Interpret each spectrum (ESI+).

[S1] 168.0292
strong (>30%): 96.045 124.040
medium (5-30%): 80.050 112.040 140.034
Putatively quinolinic acid (C7H5NO4, [M+H]+): O=C(O)c1cccnc1C(=O)O No standard was run, so an isomer is possible. Compound class: Pyridines and derivatives. Observed at 1.6 min.
Fragment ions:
m/z 80.050 C5H6N+ (C2O4 lost)
m/z 96.045 C5H6NO+ (C2O3 lost)
m/z 112.040 C5H6NO2+ (C2O2 lost)
m/z 124.040 C6H6NO2+ (CO2 lost)
m/z 140.034 C6H6NO3+ (CO lost)

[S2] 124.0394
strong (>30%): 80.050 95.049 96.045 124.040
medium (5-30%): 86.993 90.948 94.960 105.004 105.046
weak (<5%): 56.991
Composition C6H6NO2+; not identified further. Possibly formed in the source. Estimated probability 1.00. Observed at 1.6 min.
Fragment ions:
m/z 80.050 C5H6N+ (CO2 lost)
m/z 96.045 C5H6NO+ (CO lost)
m/z 124.040 C6H6NO2+ (precursor)

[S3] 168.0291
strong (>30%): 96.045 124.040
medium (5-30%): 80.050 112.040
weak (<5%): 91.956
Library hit: quinolinic acid; C7H5NO4; [M+H]+; c1ccc(C(=O)O)c(C(=O)O)n1. A positional isomer or stereoisomer could give the same spectrum. Belongs to Organoheterocyclic compounds / Pyridines and derivatives. Observed at 2.5 min.
Fragment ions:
m/z 80.050 C5H6N+ (C2O4 lost)
m/z 96.045 C5H6NO+ (C2O3 lost)
m/z 112.040 C5H6NO2+ (C2O2 lost)
m/z 124.040 C6H6NO2+ (CO2 lost)

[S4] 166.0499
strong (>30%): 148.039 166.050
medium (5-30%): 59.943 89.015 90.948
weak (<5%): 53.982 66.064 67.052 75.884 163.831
C8H8NO3+; most likely C8H7NO3 as [M+H]+. No structure assigned. Estimated probability 0.95. Observed at 3.4 min.
Ranked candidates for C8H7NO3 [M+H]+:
3-hydroxy-2,3-dihydro-1H-indole-5,6-dione, O=C1C=C2NCC(O)C2=CC1=O (0.12)
1H-pyrrolo[2,1-c][1,4]oxazine-6-carboxylic acid, O=C(O)c1ccc2n1C=COC2 (0.05)
something else (0.83)
Fragment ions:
m/z 148.039 C8H6NO2+ (H2O lost)
m/z 166.050 C8H8NO3+ (precursor)

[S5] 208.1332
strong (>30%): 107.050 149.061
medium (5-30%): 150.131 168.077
Composition C12H18NO2+; not identified further. Estimated probability 0.99. Observed at 4.3 min.
Fragment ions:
m/z 107.050 C7H7O+ (C5H11NO lost)
m/z 149.061 C9H9O2+ (C3H9N lost)

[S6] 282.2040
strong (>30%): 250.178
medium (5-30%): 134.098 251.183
No confident match or formula. Observed at 9.3 min.

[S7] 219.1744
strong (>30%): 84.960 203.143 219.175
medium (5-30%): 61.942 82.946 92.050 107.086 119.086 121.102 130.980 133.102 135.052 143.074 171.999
Composition C15H23O+; not identified further. Estimated probability 0.95. Observed at 10.1 min.
Fragment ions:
m/z 107.086 C8H11+ (C7H12O lost)
m/z 119.086 C9H11+ (C6H12O lost)
m/z 121.102 C9H13+ (C6H10O lost)
m/z 133.102 C10H13+ (C5H10O lost)
m/z 203.143 C14H19O+ (CH4 lost)
m/z 219.175 C15H23O+ (precursor)

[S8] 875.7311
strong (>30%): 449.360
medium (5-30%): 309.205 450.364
Composition C52H100NaO8+; not identified further. Estimated probability 0.97. Observed at 10.8 min.
Fragment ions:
m/z 309.205 C16H30NaO4+
m/z 449.360 C26H50NaO4+

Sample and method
Mass spectrometer: Thermo Fusion
Sample: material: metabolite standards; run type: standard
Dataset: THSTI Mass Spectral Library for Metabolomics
Tags: metabolomics, standards
Repository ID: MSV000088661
